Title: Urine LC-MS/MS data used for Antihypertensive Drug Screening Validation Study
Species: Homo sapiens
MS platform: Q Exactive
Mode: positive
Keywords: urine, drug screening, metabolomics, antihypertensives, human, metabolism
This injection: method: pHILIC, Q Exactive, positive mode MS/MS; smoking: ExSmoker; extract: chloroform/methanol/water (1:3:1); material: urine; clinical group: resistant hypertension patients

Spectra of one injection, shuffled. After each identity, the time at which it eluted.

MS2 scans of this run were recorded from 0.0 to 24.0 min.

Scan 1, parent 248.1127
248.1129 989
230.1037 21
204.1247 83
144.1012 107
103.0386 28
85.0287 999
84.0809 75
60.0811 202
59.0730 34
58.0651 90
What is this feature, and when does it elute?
Putatively Malonylcarnitine (C10H17NO6, [M+H]+): C(=O)(CC(=O)O)OC(CC(=O)[O-])C[N+](C)(C)C Lipid shorthand: CAR 3:1;O2. Class: Fatty Acyls. Observed at 10.8 min.
Assigned peaks: 58.0651 C3H8N+ dimethyliminium; 60.0811 C3H10N+ protonated trimethylamine; 85.0287 C4H5O2+ acylcarnitine marker; 144.1012 C7H14NO2+; 248.1129 precursor

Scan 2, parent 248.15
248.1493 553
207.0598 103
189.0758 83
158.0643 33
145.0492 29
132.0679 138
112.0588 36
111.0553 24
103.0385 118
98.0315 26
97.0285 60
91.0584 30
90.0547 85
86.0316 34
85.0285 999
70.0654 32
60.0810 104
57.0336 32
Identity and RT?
Lipid: CAR 4:0;O (C11H21NO5, [M+H]+). Observed at 9.5 min.
Assigned peaks: 60.0810 C3H10N+; 85.0285 C4H5O2+; 90.0547 C3H8NO2+; 97.0285 C5H5O2+; 103.0385 C4H7O3+; 189.0758 C8H13O5+ (C3H9N lost); 248.1493 precursor

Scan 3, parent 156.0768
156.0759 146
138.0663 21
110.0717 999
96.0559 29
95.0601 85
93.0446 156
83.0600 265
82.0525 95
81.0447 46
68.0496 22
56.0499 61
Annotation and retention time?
Level 2: histidine | C6H9N3O2 | [M+H]+ | c1ncc(CC(N)C(=O)O)[nH]1. Class: Organic acids and derivatives / Carboxylic acids and derivatives. Observed at 12.1 min.
Assigned peaks: 56.0499 C3H6N+; 68.0496 C4H6N+ (C2H4N2O2 lost); 81.0447 C4H5N2+ (C2H5NO2 lost); 83.0600 C4H7N2+ (C2H3NO2 lost); 93.0446 C5H5N2+ (CH5NO2 lost); 95.0601 C5H7N2+ (CH3NO2 lost); 110.0717 C5H8N3+ histidine immonium; 156.0759 precursor

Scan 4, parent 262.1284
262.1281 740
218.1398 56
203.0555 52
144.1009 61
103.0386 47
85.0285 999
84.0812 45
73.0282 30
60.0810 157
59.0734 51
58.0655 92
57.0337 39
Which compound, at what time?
[M+H]+ of CAR 4:1;O2, C11H19NO6; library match, given at the level the spectrum supports. Belongs to acylcarnitine. Observed at 10.5 min.
Assigned peaks: 57.0337 C3H5O+; 60.0810 C3H10N+; 73.0282 C3H5O2+; 85.0285 C4H5O2+; 103.0386 C4H7O3+; 203.0555 C8H11O6+ (C3H9N lost); 262.1281 precursor

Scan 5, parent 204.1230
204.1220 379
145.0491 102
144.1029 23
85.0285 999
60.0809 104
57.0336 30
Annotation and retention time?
C9H17NO4, seen as [M+H]+. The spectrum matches Acetylcarnitine, CC(=O)OC(CC(=O)[O-])C[N+](C)(C)C (MSI level 2). Compound class: Fatty Acyls. Observed at 9.6 min.
Assigned peaks: 57.0336 C3H5O+; 60.0809 C3H10N+ protonated trimethylamine; 85.0285 C4H5O2+ acylcarnitine marker; 144.1029 C7H14NO2+ (C2H4O2 lost); 145.0491 C6H9O4+ (C3H9N lost); 204.1220 precursor

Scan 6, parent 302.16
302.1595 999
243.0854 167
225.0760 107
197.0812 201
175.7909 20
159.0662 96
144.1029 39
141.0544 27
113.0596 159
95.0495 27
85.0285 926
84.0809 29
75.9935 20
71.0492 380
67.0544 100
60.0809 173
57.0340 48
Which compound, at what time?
CAR 7:2;O2, C14H23NO6, [M+H]+; acylcarnitine by its class-specific fragments. Observed at 10.1 min.
Assigned peaks: 57.0340 C3H5O+; 60.0809 C3H10N+; 67.0544 C5H7+; 71.0492 C4H7O+; 85.0285 C4H5O2+; 113.0596 C6H9O2+; 144.1029 C7H14NO2+; 159.0662 C7H11O4+; 197.0812 C10H13O4+; 225.0760 C11H13O5+ (C3H11NO lost); 302.1595 precursor

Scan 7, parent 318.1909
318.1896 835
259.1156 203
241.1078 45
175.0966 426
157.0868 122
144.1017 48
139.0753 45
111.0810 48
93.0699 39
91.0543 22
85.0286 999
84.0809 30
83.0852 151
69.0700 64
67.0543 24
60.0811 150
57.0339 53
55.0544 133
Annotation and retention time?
[M+H]+ of Suberoyl-L-carnitine (C15H27NO6); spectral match. C[N+](C)(C)C(CCC(=O)[O-])OC(=O)CCCCCCC(=O)O. Observed at 9.3 min.
Assigned peaks: 60.0811 C3H10N+ protonated trimethylamine; 69.0700 C5H9+; 83.0852 C6H11+; 85.0286 C4H5O2+; 111.0810 C7H11O+; 139.0753 C8H11O2+; 144.1017 C7H14NO2+; 157.0868 C8H13O3+; 175.0966 C8H15O4+; 241.1078 C12H17O5+ (C3H11NO lost); 318.1896 precursor

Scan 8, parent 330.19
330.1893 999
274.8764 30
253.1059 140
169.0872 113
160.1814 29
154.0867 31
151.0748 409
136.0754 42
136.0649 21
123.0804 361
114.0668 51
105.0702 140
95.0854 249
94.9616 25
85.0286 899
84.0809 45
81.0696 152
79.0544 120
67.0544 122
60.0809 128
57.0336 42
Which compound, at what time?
CAR 9:2;O2, C16H27NO6, [M+H]+; acylcarnitine by its class-specific fragments. The places of the oxygens and of any double bond are not determined. Observed at 9.1 min.
Assigned peaks: 57.0336 C3H5O+; 60.0809 C3H10N+; 67.0544 C5H7+; 79.0544 C6H7+; 81.0696 C6H9+; 84.0809 C5H10N+; 85.0286 C4H5O2+; 95.0854 C7H11+; 105.0702 C8H9+; 123.0804 C8H11O+; 136.0754 C8H10NO+; 151.0748 C9H11O2+; 330.1893 precursor

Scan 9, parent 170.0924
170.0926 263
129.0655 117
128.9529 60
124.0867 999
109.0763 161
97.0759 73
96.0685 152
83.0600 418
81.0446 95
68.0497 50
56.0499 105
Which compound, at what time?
[M+H]+ of 3-methylhistidine (C7H11N3O2); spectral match. Cn1cncc1CC(N)C(=O)O Could also be alpha-Methylhistidine (CC(N)(Cc1c[nH]cn1)C(=O)O). Belongs to Organic acids and derivatives / Carboxylic acids and derivatives. Observed at 12.0 min.
Assigned peaks: 56.0499 C3H6N+; 68.0497 C4H6N+; 81.0446 C4H5N2+ (C3H7NO2 lost); 83.0600 C4H7N2+ (C3H5NO2 lost); 97.0759 C5H9N2+ (C2H3NO2 lost); 109.0763 C6H9N2+ (CH3NO2 lost); 124.0867 C6H10N3+ (CH2O2 lost); 170.0926 precursor

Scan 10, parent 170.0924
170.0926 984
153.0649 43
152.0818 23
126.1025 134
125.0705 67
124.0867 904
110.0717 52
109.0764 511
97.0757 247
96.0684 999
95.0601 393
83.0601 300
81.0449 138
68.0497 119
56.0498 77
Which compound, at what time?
Neutral formula C7H11N3O2 ([M+H]+); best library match 1-Methyl-L-histidine, SMILES Cn1cnc(CC(N)C(=O)O)c1. Class: Carboxylic acids and derivatives. Observed at 10.9 min.
Assigned peaks: 56.0498 C3H6N+; 68.0497 C4H6N+; 81.0449 C4H5N2+ (C3H7NO2 lost); 83.0601 C4H7N2+ (C3H5NO2 lost); 95.0601 C5H7N2+ (C2H5NO2 lost); 97.0757 C5H9N2+ (C2H3NO2 lost); 109.0764 C6H9N2+ (CH3NO2 lost); 124.0867 C6H10N3+ (CH2O2 lost); 125.0705 C6H9N2O+ (CH3NO lost); 126.1025 C6H12N3+ (CO2 lost); 170.0926 precursor

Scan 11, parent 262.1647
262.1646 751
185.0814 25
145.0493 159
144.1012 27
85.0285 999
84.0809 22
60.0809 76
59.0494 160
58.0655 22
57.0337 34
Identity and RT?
[M+H]+ of CAR 5:0;O, C12H23NO5 (rule-based lipid annotation). Observed at 9.3 min.
Assigned peaks: 59.0494 C3H7O+; 60.0809 C3H10N+; 85.0285 C4H5O2+; 145.0493 C6H9O4+; 262.1646 precursor

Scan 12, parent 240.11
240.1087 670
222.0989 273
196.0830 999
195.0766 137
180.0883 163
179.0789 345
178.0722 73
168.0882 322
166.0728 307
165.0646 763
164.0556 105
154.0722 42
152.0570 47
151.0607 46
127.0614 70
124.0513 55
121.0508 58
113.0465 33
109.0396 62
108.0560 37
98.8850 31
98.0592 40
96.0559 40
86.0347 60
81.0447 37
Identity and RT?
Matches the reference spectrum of Dihydrobiopterin. Formula C9H13N5O3, ion [M+H]+, structure C1(C(O)C(C)O)=Nc2c(O)nc(=N)[nH]c2NC1. Compound class: Pteridines and derivatives. Observed at 10.9 min.
Assigned peaks: 127.0614 C4H7N4O+; 152.0570 C5H6N5O+ (C4H8O2 lost); 154.0722 C5H8N5O+ (C4H6O2 lost); 165.0646 C6H7N5O+•; 166.0728 C6H8N5O+ (C3H6O2 lost); 168.0882 C6H10N5O+ (C3H4O2 lost); 178.0722 C7H8N5O+ (C2H6O2 lost); 180.0883 C7H10N5O+ (C2H4O2 lost); 196.0830 C7H10N5O2+ (C2H4O lost); 222.0989 C9H12N5O2+ (H2O lost); 240.1087 precursor

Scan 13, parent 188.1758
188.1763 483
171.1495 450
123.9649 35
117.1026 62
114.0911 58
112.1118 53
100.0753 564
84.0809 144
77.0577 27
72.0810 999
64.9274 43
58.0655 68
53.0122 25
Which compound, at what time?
[M+H]+, C9H21N3O, CC(=O)NCCCNCCCCN, N1-Acetylspermidine [level 2]. Compound class: Carboximidic acids and derivatives. Observed at 12.6 min.
Assigned peaks: 58.0655 C3H8N+; 72.0810 C4H10N+; 84.0809 C5H10N+; 100.0753 C5H10NO+ (C4H12N2 lost); 112.1118 C7H14N+ (C2H8N2O lost); 114.0911 C6H12NO+ (C3H10N2 lost); 117.1026 C5H13N2O+ (C4H9N lost); 171.1495 C9H19N2O+ (NH3 lost); 188.1763 precursor

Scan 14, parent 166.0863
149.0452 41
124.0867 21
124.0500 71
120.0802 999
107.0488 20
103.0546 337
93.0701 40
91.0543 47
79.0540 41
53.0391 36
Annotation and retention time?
C9H11NO2, seen as [M+H]+. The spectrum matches Phenylalanine, NC(Cc1ccccc1)C(=O)O (MSI level 2). Belongs to Organic acids and derivatives > Carboxylic acids and derivatives. Observed at 9.1 min.
Assigned peaks: 53.0391 C4H5+; 79.0540 C6H7+ (C3H5NO2 lost); 91.0543 C7H7+ benzyl/tropylium; 93.0701 C7H9+ (C2H3NO2 lost); 103.0546 C8H7+ (CH5NO2 lost); 107.0488 C7H7O+ (C2H5NO lost); 120.0802 C8H10N+ phenylalanine immonium

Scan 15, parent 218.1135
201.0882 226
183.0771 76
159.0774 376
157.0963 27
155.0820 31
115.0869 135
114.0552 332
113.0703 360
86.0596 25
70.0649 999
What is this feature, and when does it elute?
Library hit: Acetylcitrulline; C8H15N3O4; [M+H]+; O=C(N)NCCCC(NC(C)=O)C(=O)O. Class: Organic acids and derivatives > Carboxylic acids and derivatives. Observed at 9.9 min.
Assigned peaks: 70.0649 C4H8N+; 86.0596 C4H8NO+; 113.0703 C5H9N2O+; 114.0552 C5H8NO2+; 115.0869 C5H11N2O+; 155.0820 C7H11N2O2+ (CH5NO2 lost); 157.0963 C7H13N2O2+ (CH3NO2 lost); 159.0774 C6H11N2O3+ (C2H5NO lost); 183.0771 C8H11N2O3+ (H2O + NH3 lost)

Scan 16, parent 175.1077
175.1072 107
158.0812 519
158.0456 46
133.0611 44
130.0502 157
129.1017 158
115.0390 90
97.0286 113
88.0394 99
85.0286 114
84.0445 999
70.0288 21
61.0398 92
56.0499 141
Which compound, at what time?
Level 3: C7H14N2O3 | [M+H]+ | Theanine or isomer | CCNC(=O)CCC(N)C(=O)O The spectrum does not separate it from N-Alpha-Acetyl-Ornithine (CC(=O)NC(CCCN)C(=O)O). (Organic acids and derivatives > Carboxylic acids and derivatives). Observed at 10.2 min.
Assigned peaks: 56.0499 C3H6N+; 84.0445 C4H6NO+ (C3H9NO2 lost); 85.0286 C4H5O2+ (C3H10N2O lost); 129.1017 C6H13N2O+ (CH2O2 lost); 130.0502 C5H8NO3+ (C2H7N lost); 158.0812 C7H12NO3+ (NH3 lost); 175.1072 precursor

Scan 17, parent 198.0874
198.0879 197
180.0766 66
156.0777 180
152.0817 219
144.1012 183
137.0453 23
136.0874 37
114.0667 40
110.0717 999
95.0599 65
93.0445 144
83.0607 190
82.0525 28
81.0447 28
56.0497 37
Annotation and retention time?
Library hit: N-Acetylhistidine; C8H11N3O3; [M+H]+; CC(=O)NC(Cc1cnc[nH]1)C(=O)O. (Carboxylic acids and derivatives). Observed at 9.4 min.
Assigned peaks: 56.0497 C3H6N+; 81.0447 C4H5N2+; 83.0607 C4H7N2+; 93.0445 C5H5N2+; 95.0599 C5H7N2+; 110.0717 C5H8N3+ histidine immonium; 152.0817 C7H10N3O+ (CH2O2 lost); 156.0777 C6H10N3O2+ (C2H2O lost); 180.0766 C8H10N3O2+ (H2O lost); 198.0879 precursor
